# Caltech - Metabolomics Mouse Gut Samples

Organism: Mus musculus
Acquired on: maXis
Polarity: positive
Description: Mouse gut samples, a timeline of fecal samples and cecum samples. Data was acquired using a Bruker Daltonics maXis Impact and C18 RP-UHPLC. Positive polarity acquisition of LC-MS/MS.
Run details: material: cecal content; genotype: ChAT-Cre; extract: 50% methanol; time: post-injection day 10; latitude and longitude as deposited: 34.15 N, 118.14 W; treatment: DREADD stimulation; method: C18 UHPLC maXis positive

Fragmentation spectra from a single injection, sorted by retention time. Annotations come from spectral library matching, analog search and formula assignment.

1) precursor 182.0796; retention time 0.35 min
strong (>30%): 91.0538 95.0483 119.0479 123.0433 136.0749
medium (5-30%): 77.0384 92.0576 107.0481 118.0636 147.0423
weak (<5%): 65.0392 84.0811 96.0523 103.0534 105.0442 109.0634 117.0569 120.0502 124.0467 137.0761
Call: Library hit: Tyrosine; C9H11NO3; [M+H]+; NC(Cc1ccc(O)cc1)C(=O)O.
Fragment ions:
147.0423 C9H7O2+ (loss of H2O + NH3)
136.0749 C8H10NO+ tyrosine immonium
123.0433 C7H7O2+ (loss of C2H5NO)
119.0479 C8H7O+ (loss of CH5NO2)
118.0636 C8H8N+ (loss of CH2O2 + H2O)
109.0634 C7H9O+ from *Cc1ccc(O)cc1
107.0481 C7H7O+ hydroxybenzyl
103.0534 C8H7+ (loss of CH5NO3)
95.0483 C6H7O+ from *c1ccc(O)cc1
91.0538 C7H7+ benzyl/tropylium
77.0384 C6H5+ phenyl
65.0392 C5H5+

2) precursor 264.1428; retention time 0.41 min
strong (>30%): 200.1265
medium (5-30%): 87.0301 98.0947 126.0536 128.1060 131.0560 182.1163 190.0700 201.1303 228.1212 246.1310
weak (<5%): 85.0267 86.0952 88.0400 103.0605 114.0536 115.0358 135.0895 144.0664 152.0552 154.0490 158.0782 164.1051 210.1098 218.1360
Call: Likely formula C11H21NO6 ([M+H]+, ion C11H22NO6+). Estimated probability 0.98.
Candidates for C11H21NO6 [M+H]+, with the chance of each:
CC(C)CC(NCC(=O)C(O)C(O)CO)C(=O)O, p=0.19
CC(C)CC(NCC1(O)OCC(O)C1O)C(=O)O (in silico), p=0.16
other, p=0.65
Fragment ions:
246.1310 C11H20NO5+ (loss of H2O)
228.1212 C11H18NO4+ (loss of 2 H2O)
218.1360 C10H20NO4+ (loss of CH2O2)
200.1265 C10H18NO3+ (loss of CH2O2 + H2O)
190.0700 C7H12NO5+ (loss of C4H10O)
182.1163 C10H16NO2+ (loss of CH6O4)
164.1051 C10H14NO+
128.1060 C7H14NO+
126.0536 C6H8NO2+
98.0947 C6H12N+
86.0952 C5H12N+

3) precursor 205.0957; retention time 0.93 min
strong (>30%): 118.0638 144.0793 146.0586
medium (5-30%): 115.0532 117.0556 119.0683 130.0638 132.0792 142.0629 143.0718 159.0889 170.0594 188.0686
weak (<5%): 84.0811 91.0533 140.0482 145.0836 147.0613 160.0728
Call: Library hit: Tryptophan; C11H12N2O2; [M+H]+; NC(Cc1c[nH]c2ccccc12)C(=O)O.
Fragment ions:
188.0686 C11H10NO2+ (loss of NH3)
170.0594 C11H8NO+ (loss of H2O + NH3)
159.0889 C10H11N2+ tryptophan immonium
146.0586 C9H8NO+ (loss of C2H5NO)
144.0793 C10H10N+ (loss of CH3NO2)
142.0629 C10H8N+ (loss of CH5NO2)
132.0792 C9H10N+ from *Cc1c[nH]c2ccccc12
130.0638 C9H8N+ indolylmethyl (quinolinium)
118.0638 C8H8N+ from *c1c[nH]c2ccccc12
115.0532 C9H7+ (loss of C2H6N2O2)
91.0533 C7H7+

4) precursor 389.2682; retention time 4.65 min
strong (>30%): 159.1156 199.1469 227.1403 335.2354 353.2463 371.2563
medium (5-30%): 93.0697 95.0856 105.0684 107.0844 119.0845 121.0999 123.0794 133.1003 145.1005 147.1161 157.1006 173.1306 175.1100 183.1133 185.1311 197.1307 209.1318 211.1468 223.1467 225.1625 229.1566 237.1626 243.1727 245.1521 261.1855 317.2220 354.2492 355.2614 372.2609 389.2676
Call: The ion is C24H37O4+. Estimated probability 1.00.
Fragment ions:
389.2676 C24H37O4+ (precursor)
371.2563 C24H35O3+ (loss of H2O)
353.2463 C24H33O2+ (loss of 2 H2O)
335.2354 C24H31O+ (loss of 3 H2O)
317.2220 C24H29+ (loss of H8O4)
245.1521 C16H21O2+
243.1727 C17H23O+
229.1566 C16H21O+
227.1403 C16H19O+
225.1625 C17H21+
211.1468 C16H19+
209.1318 C16H17+
199.1469 C15H19+
197.1307 C15H17+
185.1311 C14H17+
183.1133 C14H15+
175.1100 C12H15O+
173.1306 C13H17+
159.1156 C12H15+
157.1006 C12H13+
147.1161 C11H15+
145.1005 C11H13+
133.1003 C10H13+
123.0794 C8H11O+
121.0999 C9H13+
119.0845 C9H11+
107.0844 C8H11+
105.0684 C8H9+
95.0856 C7H11+
93.0697 C7H9+

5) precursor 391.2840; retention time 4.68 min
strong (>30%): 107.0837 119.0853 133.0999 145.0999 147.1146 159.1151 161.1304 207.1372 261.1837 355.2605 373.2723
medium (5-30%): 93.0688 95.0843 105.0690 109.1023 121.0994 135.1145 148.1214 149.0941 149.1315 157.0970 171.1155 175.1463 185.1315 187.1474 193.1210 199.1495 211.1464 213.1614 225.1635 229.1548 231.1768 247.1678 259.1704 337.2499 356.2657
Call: cholic acid, C24H40O5, [M+H-H2O]+, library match (level 2). SMILES CC(CCC(=O)O)C1CCC2C3C(O)CC4CC(O)CCC4(C)C3CC(O)C12C.
Fragment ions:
373.2723 C24H37O3+ (loss of H2O)
355.2605 C24H35O2+ (loss of 2 H2O)
337.2499 C24H33O+ (loss of 3 H2O)
261.1837 C17H25O2+
247.1678 C16H23O2+
229.1548 C16H21O+
213.1614 C16H21+
211.1464 C16H19+
207.1372 C13H19O2+
193.1210 C12H17O2+
187.1474 C14H19+
185.1315 C14H17+
175.1463 C13H19+
171.1155 C13H15+
161.1304 C12H17+
159.1151 C12H15+
149.1315 C11H17+
147.1146 C11H15+
145.0999 C11H13+
135.1145 C10H15+
133.0999 C10H13+
121.0994 C9H13+
119.0853 C9H11+
107.0837 C8H11+
105.0690 C8H9+

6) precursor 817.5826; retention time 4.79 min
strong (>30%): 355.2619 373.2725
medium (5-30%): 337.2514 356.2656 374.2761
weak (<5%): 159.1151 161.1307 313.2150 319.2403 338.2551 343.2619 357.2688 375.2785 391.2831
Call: The ion is C48H81O10+. Estimated probability 1.00.
Candidates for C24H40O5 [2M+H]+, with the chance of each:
cholic acid, CC(CCC(=O)O)C1CCC2C3C(O)CC4CC(O)CCC4(C)C3CC(O)C12C, p=0.30
other, p=0.70
Fragment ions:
373.2725 C24H37O3+
355.2619 C24H35O2+
337.2514 C24H33O+
159.1151 C12H15+

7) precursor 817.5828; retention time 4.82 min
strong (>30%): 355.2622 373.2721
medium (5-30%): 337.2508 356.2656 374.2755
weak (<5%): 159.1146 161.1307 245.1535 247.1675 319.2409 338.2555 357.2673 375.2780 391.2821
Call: The ion is C48H81O10+. Estimated probability 1.00.
Candidates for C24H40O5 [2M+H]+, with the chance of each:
cholic acid, CC(CCC(=O)O)C1CCC2C3C(O)CC4CC(O)CCC4(C)C3CC(O)C12C, p=0.30
other, p=0.70
Fragment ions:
373.2721 C24H37O3+
355.2622 C24H35O2+
337.2508 C24H33O+
159.1146 C12H15+

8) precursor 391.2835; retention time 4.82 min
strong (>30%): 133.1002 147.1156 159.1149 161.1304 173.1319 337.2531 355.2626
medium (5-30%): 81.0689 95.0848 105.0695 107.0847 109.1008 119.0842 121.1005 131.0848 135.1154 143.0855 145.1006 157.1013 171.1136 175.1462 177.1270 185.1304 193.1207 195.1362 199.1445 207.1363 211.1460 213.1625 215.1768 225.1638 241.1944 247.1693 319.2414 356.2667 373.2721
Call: Likely formula C24H38O4 ([M+H]+, ion C24H39O4+). Estimated probability 0.79.
Candidates, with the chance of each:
CC(CCC(=O)O)C1CCC2C3CC(=O)C4CC(O)CCC4(C)C3CCC12C as [M+H]+, p=0.16
3beta,7beta-Dihydroxychol-5-en-24-oic Acid, CC(CCC(=O)O)C1CCC2C3C(O)C=C4CC(O)CCC4(C)C3CCC12C as [M+H]+, p=0.06
Muricholic acid, CC(CCC(=O)O)C1CCC2C3C(O)C(O)C4CC(O)CCC4(C)C3CCC12C as [M+H-H2O]+, p=0.04
12alpha-hydroxy-3-oxo-5beta-cholan-24-oate, CC(CCC(=O)O)C1CCC2C3CCC4CC(=O)CCC4(C)C3CC(O)C12C as [M+H]+, p=0.04
other, p=0.70
Fragment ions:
373.2721 C24H37O3+ (loss of H2O)
355.2626 C24H35O2+ (loss of 2 H2O)
337.2531 C24H33O+ (loss of 3 H2O)
319.2414 C24H31+ (loss of H8O4)
247.1693 C16H23O2+
241.1944 C18H25+
215.1768 C16H23+
213.1625 C16H21+
211.1460 C16H19+
207.1363 C13H19O2+
199.1445 C15H19+
195.1362 C12H19O2+
193.1207 C12H17O2+
185.1304 C14H17+
177.1270 C12H17O+
175.1462 C13H19+
173.1319 C13H17+
171.1136 C13H15+
161.1304 C12H17+
159.1149 C12H15+
157.1013 C12H13+
147.1156 C11H15+
145.1006 C11H13+
143.0855 C11H11+
135.1154 C10H15+
133.1002 C10H13+
131.0848 C10H11+
121.1005 C9H13+
119.0842 C9H11+
109.1008 C8H13+
107.0847 C8H11+
105.0695 C8H9+
95.0848 C7H11+
81.0689 C6H9+

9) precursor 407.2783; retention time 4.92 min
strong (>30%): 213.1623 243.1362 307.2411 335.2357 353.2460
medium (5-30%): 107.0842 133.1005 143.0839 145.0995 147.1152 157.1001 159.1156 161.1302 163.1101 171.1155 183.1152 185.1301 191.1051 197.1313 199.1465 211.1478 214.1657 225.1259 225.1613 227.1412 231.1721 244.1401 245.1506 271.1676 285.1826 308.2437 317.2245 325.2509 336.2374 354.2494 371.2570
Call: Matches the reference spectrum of 3-alpha-7-beta-12-keto. Formula C24H38O5, ion [M+H]+, structure CC(CCC(=O)O)C1CCC2C3C(O)CC4CC(O)CCC4(C)C3CC(=O)C12C.
Fragment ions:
371.2570 C24H35O3+ (loss of 2 H2O)
353.2460 C24H33O2+ (loss of 3 H2O)
335.2357 C24H31O+ (loss of H8O4)
325.2509 C23H33O+ (loss of CH6O4)
317.2245 C24H29+ (loss of H10O5)
307.2411 C23H31+
245.1506 C16H21O2+
231.1721 C16H23O+
213.1623 C16H21+
211.1478 C16H19+
199.1465 C15H19+
197.1313 C15H17+
191.1051 C12H15O2+
185.1301 C14H17+
183.1152 C14H15+
171.1155 C13H15+
163.1101 C11H15O+
161.1302 C12H17+
159.1156 C12H15+
157.1001 C12H13+
147.1152 C11H15+
145.0995 C11H13+
143.0839 C11H11+
133.1005 C10H13+
107.0842 C8H11+

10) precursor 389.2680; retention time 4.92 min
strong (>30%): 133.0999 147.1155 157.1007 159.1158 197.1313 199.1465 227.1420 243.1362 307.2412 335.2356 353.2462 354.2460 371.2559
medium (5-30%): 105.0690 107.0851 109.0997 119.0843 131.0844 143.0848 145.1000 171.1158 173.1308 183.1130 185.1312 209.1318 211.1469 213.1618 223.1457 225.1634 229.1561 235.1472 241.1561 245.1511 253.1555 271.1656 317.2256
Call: The ion is C24H37O4+. Estimated probability 1.00.
Fragment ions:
371.2559 C24H35O3+ (loss of H2O)
353.2462 C24H33O2+ (loss of 2 H2O)
335.2356 C24H31O+ (loss of 3 H2O)
317.2256 C24H29+ (loss of H8O4)
307.2412 C23H31+ (loss of CH6O4)
271.1656 C18H23O2+
245.1511 C16H21O2+
243.1362 C16H19O2+
241.1561 C17H21O+
229.1561 C16H21O+
227.1420 C16H19O+
225.1634 C17H21+
213.1618 C16H21+
211.1469 C16H19+
209.1318 C16H17+
199.1465 C15H19+
197.1313 C15H17+
185.1312 C14H17+
173.1308 C13H17+
171.1158 C13H15+
159.1158 C12H15+
157.1007 C12H13+
147.1155 C11H15+
145.1000 C11H13+
143.0848 C11H11+
133.0999 C10H13+
131.0844 C10H11+
119.0843 C9H11+
109.0997 C8H13+
107.0851 C8H11+
105.0690 C8H9+

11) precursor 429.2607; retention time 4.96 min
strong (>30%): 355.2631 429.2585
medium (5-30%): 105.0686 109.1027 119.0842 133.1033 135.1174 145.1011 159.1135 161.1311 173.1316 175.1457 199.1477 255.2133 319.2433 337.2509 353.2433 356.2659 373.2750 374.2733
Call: Likely formula C24H38O5 ([M+Na]+, ion C24H38NaO5+). Estimated probability 0.77.
Fragment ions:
429.2585 C24H38NaO5+ (precursor)
355.2631 C24H35O2+ (loss of H3NaO3)
337.2509 C24H33O+ (loss of H5NaO4)
319.2433 C17H35O5+
199.1477 C15H19+
173.1316 C13H17+
161.1311 C12H17+
145.1011 C11H13+
119.0842 C9H11+
105.0686 C8H9+

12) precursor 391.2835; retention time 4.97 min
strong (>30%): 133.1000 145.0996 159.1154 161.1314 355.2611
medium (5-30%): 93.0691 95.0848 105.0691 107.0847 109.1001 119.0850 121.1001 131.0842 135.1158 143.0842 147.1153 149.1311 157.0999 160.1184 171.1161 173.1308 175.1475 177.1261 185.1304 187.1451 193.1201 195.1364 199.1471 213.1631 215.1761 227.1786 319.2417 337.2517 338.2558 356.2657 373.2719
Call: The ion is C24H39O4+. Estimated probability 1.00.
Fragment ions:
373.2719 C24H37O3+ (loss of H2O)
355.2611 C24H35O2+ (loss of 2 H2O)
337.2517 C24H33O+ (loss of 3 H2O)
319.2417 C24H31+ (loss of H8O4)
227.1786 C17H23+
215.1761 C16H23+
213.1631 C16H21+
199.1471 C15H19+
195.1364 C12H19O2+
193.1201 C12H17O2+
187.1451 C14H19+
185.1304 C14H17+
177.1261 C12H17O+
175.1475 C13H19+
173.1308 C13H17+
171.1161 C13H15+
161.1314 C12H17+
159.1154 C12H15+
157.0999 C12H13+
149.1311 C11H17+
147.1153 C11H15+
145.0996 C11H13+
143.0842 C11H11+
135.1158 C10H15+
133.1000 C10H13+
131.0842 C10H11+
121.1001 C9H13+
119.0850 C9H11+
109.1001 C8H13+
107.0847 C8H11+
105.0691 C8H9+
95.0848 C7H11+
93.0691 C7H9+

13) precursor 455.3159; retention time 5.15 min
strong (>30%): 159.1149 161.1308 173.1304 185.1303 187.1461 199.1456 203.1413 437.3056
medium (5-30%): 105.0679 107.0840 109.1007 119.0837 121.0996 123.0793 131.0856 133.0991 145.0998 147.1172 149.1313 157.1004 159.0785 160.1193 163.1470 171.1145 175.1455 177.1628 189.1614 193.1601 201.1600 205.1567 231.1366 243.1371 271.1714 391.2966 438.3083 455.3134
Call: The ion is C29H43O4+. Estimated probability 0.99.
Fragment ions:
455.3134 C29H43O4+ (precursor)
437.3056 C29H41O3+ (loss of H2O)
391.2966 C28H39O+ (loss of CH2O2 + H2O)
243.1371 C16H19O2+
231.1366 C15H19O2+
205.1567 C14H21O+
203.1413 C14H19O+
201.1600 C15H21+
199.1456 C15H19+
189.1614 C14H21+
187.1461 C14H19+
185.1303 C14H17+
177.1628 C13H21+
175.1455 C13H19+
173.1304 C13H17+
171.1145 C13H15+
163.1470 C12H19+
161.1308 C12H17+
159.1149 C12H15+
159.0785 C11H11O+
157.1004 C12H13+
149.1313 C11H17+
147.1172 C11H15+
145.0998 C11H13+
133.0991 C10H13+
131.0856 C10H11+
123.0793 C8H11O+
121.0996 C9H13+
119.0837 C9H11+
109.1007 C8H13+
107.0840 C8H11+
105.0679 C8H9+

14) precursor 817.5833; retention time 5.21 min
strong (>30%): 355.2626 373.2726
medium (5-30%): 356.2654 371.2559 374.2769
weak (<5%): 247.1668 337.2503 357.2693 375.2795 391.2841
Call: The ion is C48H81O10+. Estimated probability 1.00.
Candidates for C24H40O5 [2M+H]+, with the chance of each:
cholic acid, CC(CCC(=O)O)C1CCC2C3C(O)CC4CC(O)CCC4(C)C3CC(O)C12C, p=0.30
other, p=0.70
Fragment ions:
373.2726 C24H37O3+
371.2559 C24H35O3+
355.2626 C24H35O2+

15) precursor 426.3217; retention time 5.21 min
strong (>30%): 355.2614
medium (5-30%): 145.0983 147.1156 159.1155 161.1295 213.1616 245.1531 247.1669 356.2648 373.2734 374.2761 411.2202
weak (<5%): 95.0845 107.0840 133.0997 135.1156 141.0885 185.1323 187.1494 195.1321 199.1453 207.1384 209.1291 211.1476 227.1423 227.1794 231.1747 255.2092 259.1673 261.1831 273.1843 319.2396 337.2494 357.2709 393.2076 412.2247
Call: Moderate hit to cholic acid, CC(CCC(=O)O)C1CCC2C3C(O)CC4CC(O)CCC4(C)C3CC(O)C12C; C24H40O5 as [M+NH4]+. The formula is firmer than the structure.
Fragment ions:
373.2734 C24H37O3+ (loss of 2 H2O + NH3)
355.2614 C24H35O2+ (loss of H9NO3)
337.2494 C24H33O+ (loss of H11NO4)
227.1794 C17H23+
227.1423 C16H19O+
213.1616 C16H21+
209.1291 C16H17+
199.1453 C15H19+
185.1323 C14H17+
161.1295 C12H17+
159.1155 C12H15+
147.1156 C11H15+
145.0983 C11H13+
135.1156 C10H15+
133.0997 C10H13+
107.0840 C8H11+
95.0845 C7H11+

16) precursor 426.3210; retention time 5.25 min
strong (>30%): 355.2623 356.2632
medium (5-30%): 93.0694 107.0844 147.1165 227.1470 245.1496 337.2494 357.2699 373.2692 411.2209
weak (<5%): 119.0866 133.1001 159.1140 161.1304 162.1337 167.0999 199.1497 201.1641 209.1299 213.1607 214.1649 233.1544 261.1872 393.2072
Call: [M+NH4]+ of C24H40O5: cholic acid, CC(CCC(=O)O)C1CCC2C3C(O)CC4CC(O)CCC4(C)C3CC(O)C12C, or an isomer much like it. Estimated probability 0.96.
Candidates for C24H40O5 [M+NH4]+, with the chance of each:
cholic acid, CC(CCC(=O)O)C1CCC2C3C(O)CC4CC(O)CCC4(C)C3CC(O)C12C, p=0.44
Muricholic acid, CC(CCC(=O)O)C1CCC2C3C(O)C(O)C4CC(O)CCC4(C)C3CCC12C, p=0.10
CC(CCC(=O)O)C1C(O)CC2C3C(O)CC4CCCCC4(C)C3CC(O)C21C, p=0.07
CC(CCC(=O)O)C1CC(O)C2C3CCC4CC(O)CCC4(C)C3C(O)CC12C, p=0.05
1,3,12-Trihydroxycholan-24-oic acid, CC(CCC(=O)O)C1CCC2C3CCC4CC(O)CC(O)C4(C)C3CC(O)C12C, p=0.04
other, p=0.30
Fragment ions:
373.2692 C24H37O3+ (loss of 2 H2O + NH3)
355.2623 C24H35O2+ (loss of H9NO3)
337.2494 C24H33O+ (loss of H11NO4)
213.1607 C16H21+
161.1304 C12H17+
147.1165 C11H15+
133.1001 C10H13+
107.0844 C8H11+
93.0694 C7H9+

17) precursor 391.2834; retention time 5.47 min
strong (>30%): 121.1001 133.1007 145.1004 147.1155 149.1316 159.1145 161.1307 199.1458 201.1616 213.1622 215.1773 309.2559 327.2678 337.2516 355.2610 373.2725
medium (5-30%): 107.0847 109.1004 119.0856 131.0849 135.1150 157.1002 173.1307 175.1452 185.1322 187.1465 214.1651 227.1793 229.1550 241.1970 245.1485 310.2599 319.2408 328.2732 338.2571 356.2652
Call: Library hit: 12-Ketolithocholic acid; C24H38O4; [M+H]+; CC(CCC(=O)O)C1CCC2C3CCC4CC(O)CCC4(C)C3CC(=O)C12C.
Fragment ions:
373.2725 C24H37O3+ (loss of H2O)
355.2610 C24H35O2+ (loss of 2 H2O)
337.2516 C24H33O+ (loss of 3 H2O)
327.2678 C23H35O+ (loss of CH2O2 + H2O)
319.2408 C24H31+ (loss of H8O4)
309.2559 C23H33+ (loss of CH6O4)
229.1550 C16H21O+
227.1793 C17H23+
215.1773 C16H23+
213.1622 C16H21+
201.1616 C15H21+
199.1458 C15H19+
187.1465 C14H19+
185.1322 C14H17+
175.1452 C13H19+
173.1307 C13H17+
161.1307 C12H17+
159.1145 C12H15+
157.1002 C12H13+
149.1316 C11H17+
147.1155 C11H15+
145.1004 C11H13+
135.1150 C10H15+
133.1007 C10H13+
131.0849 C10H11+
121.1001 C9H13+
119.0856 C9H11+
109.1004 C8H13+
107.0847 C8H11+

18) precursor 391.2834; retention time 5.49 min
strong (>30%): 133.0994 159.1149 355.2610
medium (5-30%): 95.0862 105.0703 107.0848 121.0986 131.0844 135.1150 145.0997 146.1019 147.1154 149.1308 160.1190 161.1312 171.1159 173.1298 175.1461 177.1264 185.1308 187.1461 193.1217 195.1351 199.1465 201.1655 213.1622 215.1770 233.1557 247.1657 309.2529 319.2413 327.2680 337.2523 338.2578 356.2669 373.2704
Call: Likely formula C24H38O4 ([M+H]+, ion C24H39O4+). Likely class: Steroids and steroid derivatives. Estimated probability 0.80.
Candidates, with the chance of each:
CC(CCC(=O)O)C1CCC2C3CC(=O)C4CC(O)CCC4(C)C3CCC12C as [M+H]+, p=0.16
3beta,7beta-Dihydroxychol-5-en-24-oic Acid, CC(CCC(=O)O)C1CCC2C3C(O)C=C4CC(O)CCC4(C)C3CCC12C as [M+H]+, p=0.06
Muricholic acid, CC(CCC(=O)O)C1CCC2C3C(O)C(O)C4CC(O)CCC4(C)C3CCC12C as [M+H-H2O]+, p=0.04
12alpha-hydroxy-3-oxo-5beta-cholan-24-oate, CC(CCC(=O)O)C1CCC2C3CCC4CC(=O)CCC4(C)C3CC(O)C12C as [M+H]+, p=0.04
other, p=0.70
Fragment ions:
373.2704 C24H37O3+ (loss of H2O)
355.2610 C24H35O2+ (loss of 2 H2O)
337.2523 C24H33O+ (loss of 3 H2O)
327.2680 C23H35O+ (loss of CH2O2 + H2O)
319.2413 C24H31+ (loss of H8O4)
309.2529 C23H33+ (loss of CH6O4)
247.1657 C16H23O2+
215.1770 C16H23+
213.1622 C16H21+
199.1465 C15H19+
195.1351 C12H19O2+
193.1217 C12H17O2+
187.1461 C14H19+
185.1308 C14H17+
177.1264 C12H17O+
175.1461 C13H19+
173.1298 C13H17+
171.1159 C13H15+
161.1312 C12H17+
159.1149 C12H15+
149.1308 C11H17+
147.1154 C11H15+
145.0997 C11H13+
135.1150 C10H15+
133.0994 C10H13+
131.0844 C10H11+
121.0986 C9H13+
107.0848 C8H11+
105.0703 C8H9+
95.0862 C7H11+

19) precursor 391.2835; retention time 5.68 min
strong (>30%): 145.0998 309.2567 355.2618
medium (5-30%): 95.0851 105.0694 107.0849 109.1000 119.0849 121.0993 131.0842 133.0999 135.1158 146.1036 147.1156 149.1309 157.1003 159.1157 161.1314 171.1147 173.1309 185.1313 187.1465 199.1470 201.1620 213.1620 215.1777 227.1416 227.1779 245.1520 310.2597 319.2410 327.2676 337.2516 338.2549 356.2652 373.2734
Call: C24H38O4, seen as [M+H]+. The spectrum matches 12-Ketolithocholic acid, CC(CCC(=O)O)C1CCC2C3CCC4CC(O)CCC4(C)C3CC(=O)C12C (MSI level 2).
Fragment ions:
373.2734 C24H37O3+ (loss of H2O)
355.2618 C24H35O2+ (loss of 2 H2O)
337.2516 C24H33O+ (loss of 3 H2O)
327.2676 C23H35O+ (loss of CH2O2 + H2O)
319.2410 C24H31+ (loss of H8O4)
309.2567 C23H33+ (loss of CH6O4)
245.1520 C16H21O2+
227.1779 C17H23+
215.1777 C16H23+
213.1620 C16H21+
201.1620 C15H21+
199.1470 C15H19+
187.1465 C14H19+
185.1313 C14H17+
173.1309 C13H17+
171.1147 C13H15+
161.1314 C12H17+
159.1157 C12H15+
157.1003 C12H13+
149.1309 C11H17+
147.1156 C11H15+
145.0998 C11H13+
135.1158 C10H15+
133.0999 C10H13+
131.0842 C10H11+
121.0993 C9H13+
119.0849 C9H11+
109.1000 C8H13+
107.0849 C8H11+
105.0694 C8H9+
95.0851 C7H11+

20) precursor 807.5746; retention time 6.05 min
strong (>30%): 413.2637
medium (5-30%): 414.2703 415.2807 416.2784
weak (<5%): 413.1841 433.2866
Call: The ion is C48H80NaO8+. Estimated probability 1.00.
Candidates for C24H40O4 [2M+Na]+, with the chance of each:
Deoxycholic acid, CC(CCC(=O)O)C1CCC2C3CCC4CC(O)CCC4(C)C3CC(O)C12C, p=0.16
ChenoDeoxyCholic acid, CC(CCC(=O)O)C1CCC2C3C(O)CC4CC(O)CCC4(C)C3CCC12C, p=0.11
Hyodeoxycholic acid, CC(CCC(=O)O)C1CCC2C3CC(O)C4CC(O)CCC4(C)C3CCC12C, p=0.07
CC(CCC(=O)O)C1CCC2C3CCC4CC(O)CCC4(C)C3C(O)CC12C, p=0.04
other, p=0.62

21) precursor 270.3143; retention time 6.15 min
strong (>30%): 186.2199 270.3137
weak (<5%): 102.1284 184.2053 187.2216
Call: The ion is C18H40N+. Estimated probability 1.00.
Fragment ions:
270.3137 C18H40N+ (precursor)
186.2199 C12H28N+ (loss of C6H12)
184.2053 C12H26N+ (loss of C6H14)
102.1284 C6H16N+
